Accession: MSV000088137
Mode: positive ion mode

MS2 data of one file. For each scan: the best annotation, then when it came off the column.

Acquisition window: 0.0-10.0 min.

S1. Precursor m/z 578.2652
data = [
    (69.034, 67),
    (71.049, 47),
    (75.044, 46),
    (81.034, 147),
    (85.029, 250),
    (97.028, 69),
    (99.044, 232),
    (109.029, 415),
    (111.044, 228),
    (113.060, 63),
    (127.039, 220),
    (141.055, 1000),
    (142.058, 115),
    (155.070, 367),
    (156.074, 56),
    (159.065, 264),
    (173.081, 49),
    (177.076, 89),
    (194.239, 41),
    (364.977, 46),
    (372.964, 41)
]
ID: Ion C22H44NO16+, likely [M+NH4]+ of C22H40O16; structure open. (p = 0.95). RT 2.0 min.
Possible structures for C22H40O16 [M+NH4]+ (probability): OCC1OC(COCC2C(CO)OC(COCC3C(CO)OC(O)C(O)C3O)C(O)C2O)C(O)C(O)C1O (15%); other (85%)
Peak assignments: 177.076 C7H13O5+; 173.081 C8H13O4+; 159.065 C7H11O4+; 155.070 C8H11O3+; 141.055 C7H9O3+; 127.039 C6H7O3+; 113.060 C6H9O2+; 111.044 C6H7O2+; 109.029 C6H5O2+; 99.044 C5H7O2+; 97.028 C5H5O2+; 85.029 C4H5O2+; 81.034 C5H5O+; 75.044 C3H7O2+; 71.049 C4H7O+; 69.034 C4H5O+

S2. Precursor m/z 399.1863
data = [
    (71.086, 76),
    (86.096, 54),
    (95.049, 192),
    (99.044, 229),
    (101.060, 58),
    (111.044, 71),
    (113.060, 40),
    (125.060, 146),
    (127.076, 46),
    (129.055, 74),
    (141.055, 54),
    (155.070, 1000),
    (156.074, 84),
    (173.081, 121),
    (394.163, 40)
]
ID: Ion formula C16H31O11+; adduct and structure open. This ion alone may not settle the call. (p = 0.96). RT 1.9 min.
Peak assignments: 173.081 C8H13O4+; 155.070 C8H11O3+; 141.055 C7H9O3+; 129.055 C6H9O3+; 127.076 C7H11O2+; 125.060 C7H9O2+; 113.060 C6H9O2+; 111.044 C6H7O2+; 101.060 C5H9O2+; 99.044 C5H7O2+; 95.049 C6H7O+; 71.086 C5H11+

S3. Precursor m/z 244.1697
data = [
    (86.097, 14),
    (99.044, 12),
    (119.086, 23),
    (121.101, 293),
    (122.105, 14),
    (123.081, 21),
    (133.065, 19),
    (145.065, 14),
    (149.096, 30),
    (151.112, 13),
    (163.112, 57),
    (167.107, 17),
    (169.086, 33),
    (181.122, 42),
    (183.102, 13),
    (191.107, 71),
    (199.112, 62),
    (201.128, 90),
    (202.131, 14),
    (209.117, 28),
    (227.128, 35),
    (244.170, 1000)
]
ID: Ion formula C16H22NO+; adduct and structure open. (p = 1.00). RT 2.6 min.
Peak assignments: 244.170 C16H22NO+ precursor; 201.128 C14H17O+ loss of C2H5N; 199.112 C14H15O+ loss of C2H7N; 163.112 C11H15O+ loss of C5H7N; 151.112 C10H15O+ loss of C6H7N; 149.096 C10H13O+ loss of C6H9N; 145.065 C10H9O+ loss of C6H13N; 133.065 C9H9O+; 123.081 C8H11O+; 121.101 C9H13+; 119.086 C9H11+; 86.097 C5H12N+

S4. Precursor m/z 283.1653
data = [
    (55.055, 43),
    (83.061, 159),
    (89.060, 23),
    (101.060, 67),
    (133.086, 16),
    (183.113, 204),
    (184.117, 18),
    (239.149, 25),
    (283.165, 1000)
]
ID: Best ion formula, uncertain: C14H23N2O4+. (p = 0.62). RT 1.0 min.
Possible structures for C14H23N2O4 [M]+ (probability): Cc1n(CCCCC(=O)O)cc[n+]1CCCCC(=O)O (in silico) (16%); other (84%)
Peak assignments: 283.165 C14H23N2O4+ precursor; 183.113 C9H15N2O2+; 101.060 C5H9O2+; 83.061 C4H7N2+; 55.055 C4H7+

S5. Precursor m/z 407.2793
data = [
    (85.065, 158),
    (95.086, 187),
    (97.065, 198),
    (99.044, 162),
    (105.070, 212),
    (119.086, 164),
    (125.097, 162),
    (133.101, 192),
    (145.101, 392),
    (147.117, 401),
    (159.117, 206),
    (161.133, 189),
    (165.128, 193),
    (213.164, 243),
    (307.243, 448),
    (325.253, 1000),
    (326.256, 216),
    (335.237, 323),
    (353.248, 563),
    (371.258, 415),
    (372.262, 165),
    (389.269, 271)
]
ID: Ion C24H39O5+, likely [M+H]+ of C24H38O5; structure open. Likely class: Steroids and steroid derivatives. (p = 0.96). RT 4.0 min.
Possible structures for C24H38O5 [M+H]+ (probability): 3-alpha-7-beta-12-keto, CC(CCC(=O)O)C1CCC2C3C(O)CC4CC(O)CCC4(C)C3CC(=O)C12C (14%); CC(CCC(=O)O)C1CCC2C3CCC4CC(O)CCC4(C)C3C(O)C(=O)C12C (11%); 3alpha,9alpha-Dihydroxy-11-oxo-5beta-cholan-24-oic Acid, CC(CCC(=O)O)C1CCC2C3CCC4CC(O)CCC4(C)C3(O)C(=O)CC12C (5%); CC(CCC(=O)O)C1CC(=O)C2C3CCC4CC(O)CCC4(C)C3CC(O)C12C (3%); other (67%)
Peak assignments: 389.269 C24H37O4+ loss of H2O; 371.258 C24H35O3+ loss of 2 H2O; 353.248 C24H33O2+ loss of 3 H2O; 335.237 C24H31O+ loss of H8O4; 325.253 C23H33O+ loss of CH6O4; 307.243 C23H31+; 213.164 C16H21+; 165.128 C11H17O+; 161.133 C12H17+; 159.117 C12H15+; 147.117 C11H15+; 145.101 C11H13+; 133.101 C10H13+; 125.097 C8H13O+; 119.086 C9H11+; 105.070 C8H9+; 99.044 C5H7O2+; 97.065 C6H9O+; 95.086 C7H11+; 85.065 C5H9O+

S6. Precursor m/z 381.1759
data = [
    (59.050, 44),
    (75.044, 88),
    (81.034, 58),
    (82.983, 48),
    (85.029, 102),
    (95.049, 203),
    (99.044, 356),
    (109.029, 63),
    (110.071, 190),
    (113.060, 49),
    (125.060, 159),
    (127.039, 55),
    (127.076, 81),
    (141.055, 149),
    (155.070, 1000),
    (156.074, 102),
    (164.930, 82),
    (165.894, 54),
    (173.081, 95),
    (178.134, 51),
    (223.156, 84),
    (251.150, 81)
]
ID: Ion formula C16H29O10+; adduct and structure open. (p = 0.98). RT 1.8 min.
Possible structures for C16H30O11 [M+H-H2O]+ (probability): COCC1OC(OC2C(COC)OC(O)C(OC)C2O)C(OC)C(O)C1O (30%); COCC1OC(OC2C(COC)OC(O)C(O)C2OC)C(O)C(OC)C1O (12%); other (58%)
Peak assignments: 251.150 C11H23O6+; 173.081 C8H13O4+; 155.070 C8H11O3+; 141.055 C7H9O3+; 127.076 C7H11O2+; 127.039 C6H7O3+; 125.060 C7H9O2+; 113.060 C6H9O2+; 109.029 C6H5O2+; 99.044 C5H7O2+; 95.049 C6H7O+; 85.029 C4H5O2+; 81.034 C5H5O+; 75.044 C3H7O2+; 59.050 C3H7O+

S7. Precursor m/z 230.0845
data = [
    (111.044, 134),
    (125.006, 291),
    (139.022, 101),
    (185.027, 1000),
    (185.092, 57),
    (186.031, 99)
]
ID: Best ion formula, uncertain: C10H16NO3S+. (p = 0.55). RT 0.6 min.
Peak assignments: 185.027 C8H9O3S+ loss of C2H7N; 139.022 C7H7OS+ loss of C3H9NO2; 125.006 C6H5OS+; 111.044 C6H7O2+

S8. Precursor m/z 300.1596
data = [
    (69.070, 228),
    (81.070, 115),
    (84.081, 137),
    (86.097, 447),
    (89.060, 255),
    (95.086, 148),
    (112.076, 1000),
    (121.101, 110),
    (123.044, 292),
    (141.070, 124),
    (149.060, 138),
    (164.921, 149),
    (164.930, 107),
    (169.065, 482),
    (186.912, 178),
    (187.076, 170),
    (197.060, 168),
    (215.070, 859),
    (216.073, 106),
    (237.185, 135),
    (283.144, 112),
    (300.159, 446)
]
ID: Ion C18H22NO3+, likely [M+H]+ of C18H21NO3; structure open. (p = 0.97). RT 4.0 min.
Possible structures for C18H21NO3 [M+H]+ (probability): O=C(C=CC=CC=Cc1ccc(O)c(O)c1)N1CCCCC1 (44%); O=C(CC=CC=Cc1ccc2c(c1)OCO2)N1CCCCC1 (4%); other (52%)
Peak assignments: 300.159 C18H22NO3+ precursor; 215.070 C13H11O3+ loss of C5H11N; 197.060 C13H9O2+; 187.076 C12H11O2+; 169.065 C12H9O+; 149.060 C9H9O2+; 141.070 C11H9+; 123.044 C7H7O2+; 121.101 C9H13+; 112.076 C6H10NO+; 95.086 C7H11+; 86.097 C5H12N+; 84.081 C5H10N+; 81.070 C6H9+; 69.070 C5H9+

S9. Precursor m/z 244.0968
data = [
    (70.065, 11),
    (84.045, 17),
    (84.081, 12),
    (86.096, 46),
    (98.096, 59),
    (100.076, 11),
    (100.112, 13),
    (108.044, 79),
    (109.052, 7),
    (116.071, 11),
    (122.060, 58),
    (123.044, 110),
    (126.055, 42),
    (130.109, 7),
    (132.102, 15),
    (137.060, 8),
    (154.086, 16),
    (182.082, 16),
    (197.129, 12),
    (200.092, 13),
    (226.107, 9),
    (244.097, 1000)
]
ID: Ion C14H14NO3+, likely [M+H]+ of C14H13NO3; structure open. (p = 0.84). RT 0.6 min.
Peak assignments: 244.097 C14H14NO3+ precursor; 137.060 C8H9O2+; 126.055 C6H8NO2+; 123.044 C7H7O2+; 122.060 C7H8NO+; 108.044 C6H6NO+; 84.045 C4H6NO+; 70.065 C4H8N+

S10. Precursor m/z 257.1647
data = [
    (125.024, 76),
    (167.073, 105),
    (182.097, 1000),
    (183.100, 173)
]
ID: Ion C16H21N2O+, likely [M+H]+ of C16H20N2O; structure open. (p = 0.95). RT 1.3 min.
Possible structures for C16H20N2O [M+H]+ (probability): N-methyl-2-(1-phenyl-1-pyridin-2-ylethoxy)ethanamine, CNCCOC(C)(c1ccccc1)c1ccccn1 (51%); CC(OCCCN)(c1ccccc1)c1ccccn1 (in silico) (3%); other (46%)
Peak assignments: 182.097 C13H12N+ loss of C3H9NO; 167.073 C12H9N+•

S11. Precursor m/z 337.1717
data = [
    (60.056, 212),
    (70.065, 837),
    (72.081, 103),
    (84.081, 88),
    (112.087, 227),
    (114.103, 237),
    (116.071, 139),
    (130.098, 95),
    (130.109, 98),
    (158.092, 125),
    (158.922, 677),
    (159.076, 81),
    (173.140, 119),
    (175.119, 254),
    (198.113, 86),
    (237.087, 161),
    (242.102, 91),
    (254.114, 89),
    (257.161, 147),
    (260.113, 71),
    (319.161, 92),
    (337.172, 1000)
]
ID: Ion C12H25N4O7+, likely [M+H]+ of C12H24N4O7; structure open. (p = 0.99). RT 0.2 min.
Peak assignments: 337.172 C12H25N4O7+ precursor; 319.161 C12H23N4O6+ loss of H2O; 260.113 C11H18NO6+ loss of CH7N3O; 257.161 C11H21N4O3+ loss of CH4O4; 254.114 C11H16N3O4+ loss of CH9NO3; 242.102 C11H16NO5+ loss of CH9N3O2; 237.087 C11H13N2O4+; 198.113 C10H16NO3+; 175.119 C6H15N4O2+; 173.140 C7H17N4O+; 159.076 C6H11N2O3+; 158.092 C6H12N3O2+; 130.098 C5H12N3O+; 116.071 C5H10NO2+; 114.103 C5H12N3+; 112.087 C5H10N3+; 84.081 C5H10N+; 72.081 C4H10N+; 70.065 C4H8N+

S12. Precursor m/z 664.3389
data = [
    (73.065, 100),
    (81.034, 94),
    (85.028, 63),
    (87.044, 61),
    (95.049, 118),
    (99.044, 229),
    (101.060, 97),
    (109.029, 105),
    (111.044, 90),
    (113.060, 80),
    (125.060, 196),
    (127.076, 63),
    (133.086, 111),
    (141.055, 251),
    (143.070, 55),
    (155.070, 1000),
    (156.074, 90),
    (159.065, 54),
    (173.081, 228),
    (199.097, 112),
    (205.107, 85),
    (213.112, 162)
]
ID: Ion C27H54NO17+, likely [M+NH4]+ of C27H50O17; structure open. (p = 0.89). RT 2.8 min.
Peak assignments: 213.112 C11H17O4+; 205.107 C9H17O5+; 199.097 C10H15O4+; 173.081 C8H13O4+; 159.065 C7H11O4+; 155.070 C8H11O3+; 143.070 C7H11O3+; 141.055 C7H9O3+; 133.086 C6H13O3+; 127.076 C7H11O2+; 125.060 C7H9O2+; 113.060 C6H9O2+; 111.044 C6H7O2+; 109.029 C6H5O2+; 101.060 C5H9O2+; 99.044 C5H7O2+; 95.049 C6H7O+; 87.044 C4H7O2+; 85.028 C4H5O2+; 81.034 C5H5O+; 73.065 C4H9O+

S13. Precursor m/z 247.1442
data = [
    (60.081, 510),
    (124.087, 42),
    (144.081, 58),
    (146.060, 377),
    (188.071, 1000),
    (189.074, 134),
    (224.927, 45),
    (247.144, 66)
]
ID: Level 2: Hypaphorine | C14H18N2O2 | [M+H]+ | C[N+](C)(C)C(Cc1c[nH]c2ccccc12)C(=O)[O-]. RT 1.5 min.
Peak assignments: 247.144 C14H19N2O2+ precursor; 188.071 C11H10NO2+ loss of C3H9N; 146.060 C9H8NO+; 144.081 C10H10N+; 60.081 C3H10N+ protonated trimethylamine

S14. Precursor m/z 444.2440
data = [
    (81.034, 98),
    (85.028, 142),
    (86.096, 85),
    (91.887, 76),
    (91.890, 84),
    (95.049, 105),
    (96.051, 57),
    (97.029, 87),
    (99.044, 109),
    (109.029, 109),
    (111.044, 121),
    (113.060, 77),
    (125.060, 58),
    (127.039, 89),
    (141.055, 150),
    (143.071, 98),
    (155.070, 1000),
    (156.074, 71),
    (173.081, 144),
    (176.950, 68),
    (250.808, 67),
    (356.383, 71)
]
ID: Ion C18H38NO11+, likely [M+NH4]+ of C18H34O11; structure open. (p = 0.93). RT 0.7 min.
Possible structures for C18H34O11 [M+NH4]+ (probability): COCC1OC(OC2C(COC)OC(O)C(OC)C2OC)C(OC)C(OC)C1O (18%); COCC1OC(COC)(OC2OC(CO)C(O)C(OC)C2OC)C(OC)C1OC (11%); COCC1OC(OC2C(CO)OC(O)C(OC)C2OC)C(OC)C(OC)C1OC (4%); other (67%)
Peak assignments: 173.081 C8H13O4+; 155.070 C8H11O3+; 143.071 C7H11O3+; 141.055 C7H9O3+; 127.039 C6H7O3+; 125.060 C7H9O2+; 113.060 C6H9O2+; 111.044 C6H7O2+; 109.029 C6H5O2+; 99.044 C5H7O2+; 97.029 C5H5O2+; 95.049 C6H7O+; 85.028 C4H5O2+; 81.034 C5H5O+

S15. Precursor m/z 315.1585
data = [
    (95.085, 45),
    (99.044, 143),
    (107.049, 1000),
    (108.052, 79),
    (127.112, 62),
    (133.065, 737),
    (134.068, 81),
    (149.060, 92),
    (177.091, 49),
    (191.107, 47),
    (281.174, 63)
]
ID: [M+H]+ of C19H22O4. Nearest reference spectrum Platyphyllonol, O=C(CCc1ccc(O)cc1)CC(O)CCc1ccc(O)cc1; the fit is partial, so an isomer is as likely. RT 3.5 min.
Peak assignments: 133.065 C9H9O+; 107.049 C7H7O+

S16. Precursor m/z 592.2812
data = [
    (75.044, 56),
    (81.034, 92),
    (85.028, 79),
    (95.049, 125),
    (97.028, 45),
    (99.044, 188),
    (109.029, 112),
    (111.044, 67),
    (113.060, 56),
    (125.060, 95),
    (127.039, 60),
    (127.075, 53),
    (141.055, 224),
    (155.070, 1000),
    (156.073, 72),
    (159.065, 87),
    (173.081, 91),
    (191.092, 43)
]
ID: Ion C23H46NO16+, likely [M+NH4]+ of C23H42O16; structure open. (p = 0.97). RT 2.2 min.
Peak assignments: 191.092 C8H15O5+; 173.081 C8H13O4+; 159.065 C7H11O4+; 155.070 C8H11O3+; 141.055 C7H9O3+; 127.075 C7H11O2+; 127.039 C6H7O3+; 125.060 C7H9O2+; 113.060 C6H9O2+; 111.044 C6H7O2+; 109.029 C6H5O2+; 99.044 C5H7O2+; 97.028 C5H5O2+; 95.049 C6H7O+; 85.028 C4H5O2+; 81.034 C5H5O+; 75.044 C3H7O2+

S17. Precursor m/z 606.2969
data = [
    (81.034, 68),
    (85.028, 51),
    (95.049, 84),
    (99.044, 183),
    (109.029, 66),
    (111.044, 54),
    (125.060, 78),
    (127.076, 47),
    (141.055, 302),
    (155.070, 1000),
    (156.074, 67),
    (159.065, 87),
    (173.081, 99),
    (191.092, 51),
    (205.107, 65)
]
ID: Ion C24H48NO16+, likely [M+NH4]+ of C24H44O16; structure open. (p = 0.95). RT 2.5 min.
Possible structures for C24H44O16 [M+NH4]+ (probability): COCC1OC(OC2C(COC)OC(OC3C(COC)OC(O)C(OC)C3O)C(OC)C2O)C(OC)C(O)C1O (44%); COC1C(O)OC(CO)C(OC2OC(CO)C(OC3OC(CO)C(O)C(OC)C3OC)C(OC)C2OC)C1OC (8%); COCC1OC(OC2C(COC)OC(OC3C(COC)OC(O)C(O)C3OC)C(O)C2OC)C(O)C(OC)C1O (6%); other (42%)
Peak assignments: 205.107 C9H17O5+; 191.092 C8H15O5+; 173.081 C8H13O4+; 159.065 C7H11O4+; 155.070 C8H11O3+; 141.055 C7H9O3+; 127.076 C7H11O2+; 125.060 C7H9O2+; 111.044 C6H7O2+; 109.029 C6H5O2+; 99.044 C5H7O2+; 95.049 C6H7O+; 85.028 C4H5O2+; 81.034 C5H5O+

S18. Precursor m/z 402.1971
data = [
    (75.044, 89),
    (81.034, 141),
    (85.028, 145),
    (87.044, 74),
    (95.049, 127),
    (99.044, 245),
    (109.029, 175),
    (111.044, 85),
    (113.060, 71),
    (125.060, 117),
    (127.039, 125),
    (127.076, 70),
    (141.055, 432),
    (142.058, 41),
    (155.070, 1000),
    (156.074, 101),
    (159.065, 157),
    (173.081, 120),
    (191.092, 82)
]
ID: Ion C15H32NO11+, likely [M+NH4]+ of C15H28O11; structure open. Likely class: Organooxygen compounds. (p = 0.97). RT 0.4 min.
Peak assignments: 191.092 C8H15O5+; 173.081 C8H13O4+; 159.065 C7H11O4+; 155.070 C8H11O3+; 141.055 C7H9O3+; 127.076 C7H11O2+; 127.039 C6H7O3+; 125.060 C7H9O2+; 113.060 C6H9O2+; 111.044 C6H7O2+; 109.029 C6H5O2+; 99.044 C5H7O2+; 95.049 C6H7O+; 87.044 C4H7O2+; 85.028 C4H5O2+; 81.034 C5H5O+; 75.044 C3H7O2+

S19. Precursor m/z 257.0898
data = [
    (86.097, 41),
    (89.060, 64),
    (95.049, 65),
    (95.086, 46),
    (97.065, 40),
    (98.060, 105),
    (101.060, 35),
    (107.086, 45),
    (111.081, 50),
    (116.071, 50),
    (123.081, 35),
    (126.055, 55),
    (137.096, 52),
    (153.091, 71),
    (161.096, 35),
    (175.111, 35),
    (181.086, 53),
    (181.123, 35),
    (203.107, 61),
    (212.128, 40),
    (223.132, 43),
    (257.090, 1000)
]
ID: Ion formula C12H14N2NaO3+; adduct and structure open. This ion alone may not settle the call. (p = 0.95). RT 2.8 min.
Peak assignments: 257.090 C12H14N2NaO3+ precursor; 181.086 C10H13O3+ loss of C2HN2Na; 161.096 C11H13O+ loss of CHN2NaO2; 153.091 C9H13O2+; 137.096 C9H13O+; 126.055 C6H8NO2+; 123.081 C8H11O+; 116.071 C5H10NO2+; 111.081 C7H11O+; 107.086 C8H11+; 101.060 C5H9O2+; 98.060 C5H8NO+; 97.065 C6H9O+; 95.086 C7H11+; 95.049 C6H7O+

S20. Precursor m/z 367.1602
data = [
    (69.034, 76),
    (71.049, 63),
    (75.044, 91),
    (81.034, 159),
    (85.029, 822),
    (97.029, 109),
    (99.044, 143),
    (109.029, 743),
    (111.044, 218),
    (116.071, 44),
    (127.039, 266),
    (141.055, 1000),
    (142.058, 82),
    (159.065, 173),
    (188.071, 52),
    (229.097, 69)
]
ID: Ion formula C15H27O10+; adduct and structure open. This ion alone may not settle the call. (p = 0.92). RT 1.0 min.
Peak assignments: 159.065 C7H11O4+; 141.055 C7H9O3+; 127.039 C6H7O3+; 111.044 C6H7O2+; 109.029 C6H5O2+; 99.044 C5H7O2+; 97.029 C5H5O2+; 85.029 C4H5O2+; 81.034 C5H5O+; 75.044 C3H7O2+; 71.049 C4H7O+; 69.034 C4H5O+

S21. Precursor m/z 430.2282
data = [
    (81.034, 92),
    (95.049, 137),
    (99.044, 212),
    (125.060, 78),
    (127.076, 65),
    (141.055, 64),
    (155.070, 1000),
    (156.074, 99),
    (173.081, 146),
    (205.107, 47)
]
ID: Ion C17H36NO11+, likely [M+NH4]+ of C17H32O11; structure open. (p = 0.94). RT 2.2 min.
Peak assignments: 205.107 C9H17O5+; 173.081 C8H13O4+; 155.070 C8H11O3+; 141.055 C7H9O3+; 127.076 C7H11O2+; 125.060 C7H9O2+; 99.044 C5H7O2+; 95.049 C6H7O+; 81.034 C5H5O+

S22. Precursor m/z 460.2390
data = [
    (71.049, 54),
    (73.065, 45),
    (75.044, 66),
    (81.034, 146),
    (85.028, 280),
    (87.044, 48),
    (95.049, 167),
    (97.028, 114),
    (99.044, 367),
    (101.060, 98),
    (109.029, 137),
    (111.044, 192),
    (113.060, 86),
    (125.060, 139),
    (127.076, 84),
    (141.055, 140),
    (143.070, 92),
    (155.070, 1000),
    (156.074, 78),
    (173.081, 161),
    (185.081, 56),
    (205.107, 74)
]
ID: Ion C18H38NO12+, likely [M+NH4]+ of C18H34O12; structure open. (p = 0.91). RT 2.1 min.
Peak assignments: 205.107 C9H17O5+; 185.081 C9H13O4+; 173.081 C8H13O4+; 155.070 C8H11O3+; 143.070 C7H11O3+; 141.055 C7H9O3+; 127.076 C7H11O2+; 125.060 C7H9O2+; 113.060 C6H9O2+; 111.044 C6H7O2+; 109.029 C6H5O2+; 101.060 C5H9O2+; 99.044 C5H7O2+; 97.028 C5H5O2+; 95.049 C6H7O+; 87.044 C4H7O2+; 85.028 C4H5O2+; 81.034 C5H5O+; 75.044 C3H7O2+; 73.065 C4H9O+; 71.049 C4H7O+

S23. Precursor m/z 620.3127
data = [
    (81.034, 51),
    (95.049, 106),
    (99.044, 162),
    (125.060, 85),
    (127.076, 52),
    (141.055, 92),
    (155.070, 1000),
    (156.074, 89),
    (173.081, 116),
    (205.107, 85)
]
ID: Ion C25H50NO16+, likely [M+NH4]+ of C25H46O16; structure open. (p = 0.91). RT 2.8 min.
Possible structures for C25H46O16 [M+NH4]+ (probability): COCC1OC(OC2C(COC)OC(OC)C(OC)C2OC)C(OC)C(OC)C1OC1OC(CO)C(O)C(O)C1O (4%); COCC1OC(CO)C(OCC2OC(CO)C(COCC3OC(CO)C(COC)C(O)C3O)C(O)C2O)C(O)C1O (4%); COCC1OC(O)C(OC)C(OC)C1OC1OC(COC)C(OC2OC(CO)C(O)C(OC)C2O)C(OC)C1OC (in silico) (3%); other (89%)
Peak assignments: 205.107 C9H17O5+; 173.081 C8H13O4+; 155.070 C8H11O3+; 141.055 C7H9O3+; 127.076 C7H11O2+; 125.060 C7H9O2+; 99.044 C5H7O2+; 95.049 C6H7O+; 81.034 C5H5O+
